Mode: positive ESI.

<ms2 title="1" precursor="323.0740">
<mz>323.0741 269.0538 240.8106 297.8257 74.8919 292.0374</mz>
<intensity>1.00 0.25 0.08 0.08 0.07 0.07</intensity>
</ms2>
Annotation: Unassigned. Energy setting: 27.5.

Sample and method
Study organism: Amorpha fruticosa
Mass spectrometer: Q Exactive
Dataset: Reference metabolome of Amorpha fruticosa, several tissues, redundant spectra removed
